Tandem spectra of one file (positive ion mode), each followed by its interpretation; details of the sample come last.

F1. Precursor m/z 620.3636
- minor [up to 10%]: 79.0548 / 81.0705 / 83.0861 [C6H11+] / 93.0703 / 107.0858 [C8H11+] / 126.0995 / 135.0804 / 143.1066 / 190.1154 / 379.2110 / 549.3054 [C30H45O9+ loss of H9NO3] / 550.3087 / 568.3190 / 586.3299
- moderate [10 to 50%]: 97.1016 [C7H13+] / 153.0909 [C9H13O2+] / 171.1014 [C9H15O3+] / 228.1310 / 245.1380 [C12H21O5+] / 397.2218 [C21H33O7+] / 398.2250 / 416.2356 / 567.3159 [C30H47O10+ loss of 2 H2O + NH3] / 585.3261 [C30H49O11+ loss of H2O + NH3]
- major [over 50%]: 125.0962 / 189.1120 [C9H17O4+] / 227.1276 [C12H19O4+] / 415.2322 [C21H35O8+]
Call: Ion formula probably C30H54NO12+. Eluted at 4.9 min.

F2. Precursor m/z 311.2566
- minor [up to 10%]: 79.0555 / 97.0653 [C6H9O+] / 99.0808 [C6H11O+] / 105.0714 / 111.0806 [C7H11O+] / 111.1183 / 119.0856 [C9H11+] / 123.0805 / 133.1012 [C10H13+] / 137.1325 [C10H17+] / 139.1117 [C9H15O+] / 149.1325 [C11H17+] / 151.1116 [C10H15O+] / 293.2102
- moderate [10 to 50%]: 81.0704 [C6H9+] / 83.0861 [C6H11+] / 93.0703 [C7H9+] / 95.0859 [C7H11+] / 97.1016 [C7H13+] / 107.0858 [C8H11+] / 109.1014 [C8H13+] / 121.1013 / 123.1170 [C9H15+] / 125.0962 / 135.1185 / 277.2157 [C18H29O2+ loss of CH6O] / 295.2318
- major [over 50%]: 311.2575 [C19H35O3+ precursor]
Call: The ion is C19H35O3+. Eluted at 4.9 min.

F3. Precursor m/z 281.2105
- moderate [10 to 50%]: 79.0548 [C6H7+] / 81.0704 [C6H9+] / 83.0860 [C6H11+] / 93.0703 [C7H9+] / 95.0496 [C6H7O+] / 95.0859 [C7H11+] / 97.1015 [C7H13+] / 99.0445 [C5H7O2+] / 99.0808 [C6H11O+] / 107.0858 [C8H11+] / 109.0651 [C7H9O+] / 109.1015 [C8H13+] / 119.0857 [C9H11+] / 121.1013 / 123.0807 / 123.1170 [C9H15+] / 125.0962 / 133.0649 [C9H9O+] / 133.1012 [C10H13+] / 135.1185 / 137.0961 [C9H13O+] / 147.1168 [C11H15+] / 151.1117 [C10H15O+] / 161.1325 [C12H17+] / 165.1296 / 264.2036
- major [over 50%]: 263.2003 [C17H27O2+ loss of H2O] / 281.2107 [C17H29O3+ precursor]
Call: Likely formula C17H28O3 ([M+H]+, ion C17H29O3+). Eluted at 5.0 min.

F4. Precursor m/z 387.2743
- moderate [10 to 50%]: 83.0861 [C6H11+] / 85.1017 [C6H13+] / 93.0704 [C7H9+] / 97.0288 [C5H5O2+] / 97.1016 [C7H13+] / 99.0445 [C5H7O2+] / 111.0806 [C7H11O+] / 111.1171 [C8H15+] / 123.1169 [C9H15+] / 125.1325 [C9H17+] / 137.1342 / 145.0494 [C6H9O4+] / 151.1480 [C11H19+] / 154.9340 / 172.9426 / 190.9531 / 207.2105 [C15H27+] / 323.1198 / 370.2675
- major [over 50%]: 81.0341 [C5H5O+] / 81.0704 [C6H9+] / 85.0290 [C4H5O2+] / 95.0860 [C7H11+] / 109.0287 [C6H5O2+] / 109.1015 [C8H13+] / 127.0390 [C6H7O3+] / 341.1302 / 369.2635 [C21H37O5+ loss of H2O]
Call: The ion is C21H39O6+. Eluted at 5.0 min.

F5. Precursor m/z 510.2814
- minor [up to 10%]: 79.0548 / 81.0704 [C6H9+] / 83.0861 [C6H11+] / 88.0398 / 93.0703 [C7H9+] / 97.0653 / 97.1016 [C7H13+] / 107.0859 [C8H11+] / 109.1015 [C8H13+] / 111.1171 / 121.1013 / 123.1169 / 125.0963 / 135.1168 [C10H15+] / 149.1324 / 184.0731 / 251.2366 / 327.2794 / 338.2685
- moderate [10 to 50%]: 95.0860 [C7H11+] / 326.2766
- major [over 50%]: 325.2733 [C20H37O3+]
Call: The ion is C23H45NO9P+. Likely class: Glycerophospholipids. Eluted at 5.0 min.

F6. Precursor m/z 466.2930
- minor [up to 10%]: 79.0548 / 81.0705 [C6H9+] / 83.0861 [C6H11+] / 93.0703 [C7H9+] / 97.0653 / 97.1016 [C7H13+] / 107.0858 [C8H11+] / 109.1015 [C8H13+] / 111.0807 / 111.1171 / 121.1013 / 123.1170 / 125.0962 / 135.1169 [C10H15+] / 149.1323 / 155.0103 / 251.2368 / 294.2786 [C19H36NO+] / 311.2581 / 325.2377 [C19H33O4+] / 327.2851
- moderate [10 to 50%]: 95.0860 [C7H11+] / 326.2767
- major [over 50%]: 325.2733 [C20H37O3+]
Call: [M+H]+ of LPE 17:1, C22H44NO7P (rule-based lipid annotation). The chain is known only by its carbons and double bonds. Eluted at 5.1 min.

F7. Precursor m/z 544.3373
- minor [up to 10%]: 93.0704 / 107.0859 / 124.9999 [C2H6O4P+] / 125.0962 / 185.0769 / 544.3392 [C28H51NO7P+ precursor]
- moderate [10 to 50%]: 86.0970 [C5H12N+] / 104.1073 [C5H14NO+]
- major [over 50%]: 184.0733 [C5H15NO4P+]
Call: [M+H]+ of LPC 20:4, C28H50NO7P (rule-based lipid annotation). Eluted at 5.1 min.

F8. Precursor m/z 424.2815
- minor [up to 10%]: 81.0704 [C6H9+] / 83.0860 [C6H11+] / 84.0813 [C5H10N+] / 93.0703 / 95.0859 [C7H11+] / 97.1016 [C7H13+] / 98.9844 [H4O4P+] / 99.0446 / 107.0857 / 109.0651 / 109.1015 / 121.1010 / 125.0962 / 133.1008 / 142.0268 [C2H9NO4P+] / 155.0103 [C3H8O5P+] / 285.2426 / 320.2943 / 321.2971 / 322.3100 / 350.2450 [C17H37NO4P+ loss of C3H6O2] / 407.2755
- moderate [10 to 50%]: 253.2717 / 270.2789 [C17H36NO+] / 271.2822 / 406.2716 [C20H41NO5P+ loss of H2O] / 424.2815 [C20H43NO6P+ precursor]
- major [over 50%]: 252.2683 [C17H34N+]
Call: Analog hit: LPE O-16:1 | [M+H]+ | delta -14.0157 | -CH2. Ion C20H43NO6P+, neutral C20H42NO6P. The link is tentative. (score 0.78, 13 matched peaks). Eluted at 5.1 min.

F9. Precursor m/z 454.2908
- minor [up to 10%]: 81.0705 [C6H9+] / 83.0861 [C6H11+] / 85.1017 [C6H13+] / 93.0704 [C7H9+] / 97.1016 [C7H13+] / 107.0859 [C8H11+] / 119.0858 / 121.1014 / 123.1170 [C9H15+] / 125.0960 / 133.1012 / 135.1168 / 137.1324 / 145.1011 / 147.1171 / 155.0103 [C3H8O5P+] / 257.2470 / 299.2580 [C18H35O3+] / 300.2604 / 312.2616 / 435.3254 / 436.3292
- moderate [10 to 50%]: 95.0860 [C7H11+] / 109.1015 [C8H13+] / 283.2821 / 314.2767
- major [over 50%]: 282.2788 [C18H36NO+] / 313.2733 [C19H37O3+]
Call: Level 3: LPE 16:0 | C21H44NO7P | [M+H]+. Eluted at 5.1 min.

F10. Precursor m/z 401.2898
- minor [up to 10%]: 96.0892 / 110.1048 / 151.1480 [C11H19+] / 165.1637 [C12H21+] / 257.2477 [C16H33O2+]
- moderate [10 to 50%]: 85.1017 [C6H13+] / 97.0288 [C5H5O2+] / 97.1016 [C7H13+] / 99.0444 [C5H7O2+] / 111.1170 [C8H15+] / 123.1169 [C9H15+] / 125.1325 [C9H17+] / 137.1324 [C10H17+] / 145.0495 [C6H9O4+] / 221.2262 [C16H29+] / 239.2366 [C16H31O+] / 282.2788 / 384.2823 / 401.2936 [C22H41O6+ precursor]
- major [over 50%]: 81.0341 [C5H5O+] / 81.0704 [C6H9+] / 83.0861 [C6H11+] / 85.0289 [C4H5O2+] / 95.0860 [C7H11+] / 109.0287 [C6H5O2+] / 109.1014 [C8H13+] / 127.0390 [C6H7O3+] / 383.2790 [C22H39O5+ loss of H2O]
Call: The ion is C22H41O6+. Eluted at 5.1 min.

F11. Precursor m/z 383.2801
- moderate [10 to 50%]: 85.0289 [C4H5O2+] / 85.0662 / 85.1018 [C6H13+] / 93.0704 [C7H9+] / 97.0662 / 97.1016 [C7H13+] / 99.0445 [C5H7O2+] / 99.0820 / 107.0871 / 109.0287 [C6H5O2+] / 111.0820 / 111.1183 / 119.0871 / 121.1028 / 123.1169 [C9H15+] / 125.0963 / 127.0394 [C6H7O3+] / 137.0981 / 139.1116 [C9H15O+] / 155.1088 / 239.2376 [C16H31O+] / 324.3319
- major [over 50%]: 81.0340 [C5H5O+] / 81.0704 [C6H9+] / 83.0861 [C6H11+] / 95.0859 [C7H11+] / 109.1015 [C8H13+] / 383.2785 [C22H39O5+ precursor]
Call: Ion formula probably C22H39O5+. Co-elutes with F10, which gives this ion as a fragment: possibly formed in the source. Eluted at 5.2 min.

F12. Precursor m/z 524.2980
- minor [up to 10%]: 79.0548 / 81.0704 [C6H9+] / 88.0398 [C3H6NO2+] / 93.0703 [C7H9+] / 97.1015 / 107.0858 / 109.1014 [C8H13+] / 111.1170 / 121.1013 / 123.1169 / 135.1168 / 149.1323 / 247.2418 / 265.2522 [C18H33O+] / 341.2949 / 352.2843 [C21H38NO3+]
- moderate [10 to 50%]: 83.0861 / 95.0859 / 340.2922
- major [over 50%]: 339.2890 [C21H39O3+]
Call: [M+H]+ of C24H46NO9P. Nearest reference: LPS 18:1; the fit is partial. Double-bond position and branching are not determined. Class: lysophosphatidylserine. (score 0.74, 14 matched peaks). Eluted at 5.2 min.

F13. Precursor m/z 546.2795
- minor [up to 10%]: 81.0704 [C6H9+] / 83.0860 [C6H11+] / 89.0602 [C4H9O2+] / 93.0704 / 95.0860 [C7H11+] / 97.1015 [C7H13+] / 107.0858 / 109.1014 / 110.0215 [C3H5NNaO2+] / 121.1014 / 125.0000 / 125.0962 / 133.0859 / 135.1168 / 185.0767 / 209.0013 / 227.1272 / 340.2922 / 363.2883 / 459.2475 / 546.2853 [C24H46NNaO9P+ precursor]
- moderate [10 to 50%]: 86.0969 [C5H12N+] / 104.1073 [C5H14NO+] / 120.9663 / 339.2889
- major [over 50%]: 184.0733 / 207.9980 [C3H8NNaO6P+]
Call: The ion is C24H46NNaO9P+. Likely class: Glycerophospholipids. Another ion of the same compound would help confirm this. Eluted at 5.2 min.

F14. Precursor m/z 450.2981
- minor [up to 10%]: 79.0549 [C6H7+] / 83.0860 [C6H11+] / 84.0814 [C5H10N+] / 89.0602 / 93.0703 [C7H9+] / 97.1016 [C7H13+] / 98.9848 [H4O4P+] / 107.0871 / 111.0819 / 121.1028 / 123.1171 [C9H15+] / 125.0963 / 135.1171 [C10H15+] / 155.0102 [C3H8O5P+] / 173.0208 [C3H10O6P+] / 278.2558 / 376.2601 [C19H39NO4P+ loss of C3H6O2]
- moderate [10 to 50%]: 81.0705 [C6H9+] / 95.0859 [C7H11+] / 109.1015 [C8H13+] / 279.2871 / 297.2977 / 311.2577 [C19H35O3+] / 432.2866 [C22H43NO5P+ loss of H2O] / 433.2919
- major [over 50%]: 278.2839 [C19H36N+] / 296.2944 [C19H38NO+] / 450.2968 [C22H45NO6P+ precursor]
Call: The ion is C22H45NO6P+. Likely class: Glycerophospholipids. Eluted at 5.2 min.

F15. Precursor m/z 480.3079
- minor [up to 10%]: 81.0704 [C6H9+] / 83.0860 [C6H11+] / 93.0703 / 95.0859 [C7H11+] / 97.1016 [C7H13+] / 107.0858 / 109.1014 [C8H13+] / 111.1171 / 121.1013 / 123.1169 / 135.1168 [C10H15+] / 149.1324 / 265.2523 / 309.2977 / 341.2947
- moderate [10 to 50%]: 308.2943 [C20H38NO+] / 340.2922
- major [over 50%]: 339.2890 [C21H39O3+]
Call: lysophosphatidylethanolamine; LPE 18:1; C23H46NO7P; [M+H]+. The chain is known only by its carbons and double bonds. Eluted at 5.2 min.

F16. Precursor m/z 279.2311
- minor [up to 10%]: 79.0549 [C6H7+] / 82.0738 / 83.0861 [C6H11+] / 96.0893 / 131.0856 [C10H11+] / 133.1012 [C10H13+] / 147.1169 [C11H15+] / 149.1325 [C11H17+] / 151.1482 [C11H19+] / 159.1169 / 209.1535 [C13H21O2+ loss of C5H10] / 224.0786 / 233.0594
- moderate [10 to 50%]: 93.0704 [C7H9+] / 107.0858 [C8H11+] / 109.1015 [C8H13+] / 121.1013 / 123.1170 [C9H15+] / 135.1169 [C10H15+] / 137.1325 [C10H17+] / 167.0855 / 173.1325 / 195.0804 / 223.0752 / 251.0701 / 279.2316 [C18H31O2+ precursor]
- major [over 50%]: 81.0705 [C6H9+] / 95.0860 [C7H11+]
Call: The ion is C18H31O2+. Eluted at 5.2 min.

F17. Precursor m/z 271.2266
- moderate [10 to 50%]: 85.0654 [C5H9O+] / 90.0564 / 93.0704 [C7H9+] / 96.0893 / 99.0808 [C6H11O+] / 107.0859 [C8H11+] / 111.1171 [C8H15+] / 119.0857 [C9H11+] / 121.1013 / 123.1169 [C9H15+] / 133.1012 [C10H13+] / 135.1168 [C10H15+] / 137.0961 [C9H13O+] / 137.1324 [C10H17+] / 147.1167 [C11H15+] / 149.1344 / 151.1481 [C11H19+] / 161.1324 / 207.2105 [C15H27+ loss of CH2O2 + H2O] / 218.1985 / 235.2054 [C16H27O+ loss of 2 H2O]
- major [over 50%]: 81.0705 [C6H9+] / 83.0861 [C6H11+] / 95.0860 [C7H11+] / 97.1016 [C7H13+] / 109.1015 [C8H13+] / 217.1950 [C16H25+ loss of 3 H2O] / 271.2269 [C16H31O3+ precursor]
Call: Likely formula C16H30O3 ([M+H]+, ion C16H31O3+). Eluted at 5.2 min.

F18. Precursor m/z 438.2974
- minor [up to 10%]: 83.0861 [C6H11+] / 84.0813 [C5H10N+] / 97.1015 [C7H13+] / 98.9844 [H4O4P+] / 142.0262 [C2H9NO4P+] / 155.0102 [C3H8O5P+] / 364.2607 [C18H39NO4P+ loss of C3H6O2] / 421.2903
- moderate [10 to 50%]: 267.2872 / 284.2944 [C18H38NO+] / 285.2977 / 420.2867 [C21H43NO5P+ loss of H2O] / 438.2974 [C21H45NO6P+ precursor]
- major [over 50%]: 266.2839 [C18H36N+]
Call: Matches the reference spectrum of LPE O-16:1: C21H44NO6P, ion [M+H]+. Belongs to ether lysophosphatidylethanolamine. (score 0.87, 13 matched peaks). Eluted at 5.2 min.

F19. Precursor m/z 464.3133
- minor [up to 10%]: 81.0704 [C6H9+] / 83.0861 [C6H11+] / 84.0813 [C5H10N+] / 89.0601 / 93.0703 / 97.1015 / 98.9845 [H4O4P+] / 107.0858 / 109.1014 [C8H13+] / 121.1013 / 142.0263 [C2H9NO4P+] / 155.0103 [C3H8O5P+] / 173.0209 [C3H10O6P+] / 198.0521 / 390.2765 [C20H41NO4P+ loss of C3H6O2] / 391.2800 / 447.3046
- moderate [10 to 50%]: 95.0859 [C7H11+] / 293.3027 / 311.3130 / 446.3023 [C23H45NO5P+ loss of H2O] / 464.3137 [C23H47NO6P+ precursor]
- major [over 50%]: 292.2994 [C20H38N+] / 310.3099 [C20H40NO+]
Call: Likely formula C23H46NO6P ([M+H]+, ion C23H47NO6P+). Eluted at 5.3 min.
Structure candidates for C23H46NO6P [M+H]+, most likely first: 13% CCCCCC=CCC=CCCCCCCCCNCCOP(=O)(O)OCC(O)CO (in silico); 87% none of these

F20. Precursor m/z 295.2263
- minor [up to 10%]: 81.0340 / 83.0497 / 97.1016 [C7H13+] / 163.1116 [C11H15O+] / 259.2056 [C18H27O+ loss of 2 H2O]
- moderate [10 to 50%]: 79.0548 [C6H7+] / 81.0704 [C6H9+] / 83.0860 [C6H11+] / 91.0546 [C7H7+] / 93.0703 [C7H9+] / 95.0496 / 95.0859 [C7H11+] / 99.0808 [C6H11O+] / 105.0702 [C8H9+] / 107.0858 [C8H11+] / 109.1014 [C8H13+] / 119.0857 [C9H11+] / 121.1013 / 133.1011 [C10H13+] / 135.1168 [C10H15+] / 147.1167 [C11H15+] / 149.1324 [C11H17+] / 151.1116 [C10H15O+] / 161.1324 [C12H17+] / 180.1463 / 278.2193
- major [over 50%]: 179.1429 [C12H19O+] / 277.2159 [C18H29O2+ loss of H2O]
Call: Lipid FA 18:3;O (C18H30O3, [M+H]+), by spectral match. (fatty acid). Eluted at 5.3 min.

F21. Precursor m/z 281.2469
- moderate [10 to 50%]: 93.0702 [C7H9+] / 105.0701 [C8H9+] / 107.0857 [C8H11+] / 109.1014 [C8H13+] / 119.0856 [C9H11+] / 121.1012 / 123.1169 [C9H15+] / 125.1325 [C9H17+] / 133.1011 [C10H13+] / 135.1167 [C10H15+] / 137.1323 [C10H17+] / 147.1167 [C11H15+] / 149.1323 [C11H17+] / 151.1116 [C10H15O+] / 161.1323 / 163.1478 [C12H19+] / 165.1272 [C11H17O+] / 175.1479 / 179.1429 [C12H19O+] / 189.1635 / 246.2294
- major [over 50%]: 81.0704 [C6H9+] / 83.0860 [C6H11+] / 95.0859 [C7H11+] / 97.1015 [C7H13+] / 111.1170 [C8H15+] / 245.2260 [C18H29+ loss of 2 H2O] / 263.2365 [C18H31O+ loss of H2O]
Call: The ion is C18H33O2+. Likely class: Fatty Acyls. Eluted at 5.3 min.

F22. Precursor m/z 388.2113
- minor [up to 10%]: 81.0704 [C6H9+] / 83.0861 / 93.0713 / 95.0870 / 97.1026 / 99.0818 / 107.0859 / 109.1016 [C8H13+] / 111.1183 / 119.0871 / 121.1028 / 125.0978 / 133.1014 / 135.1173 / 245.2270 / 263.2362
- moderate [10 to 50%]: 105.0338 [C7H5O+] / 164.0788
- major [over 50%]: 163.0753 [C10H11O2+]
Call: The ion is C22H30NO5+. Eluted at 5.3 min.

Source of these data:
Organism or sample type: Homo sapiens
Instrument: Q Exactive
Study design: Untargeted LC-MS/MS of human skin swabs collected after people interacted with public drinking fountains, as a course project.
Sample metadata: material: skin swab
Study: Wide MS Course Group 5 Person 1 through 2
Keywords: Human Skin, Metabolomics, Meta-metabolimcs
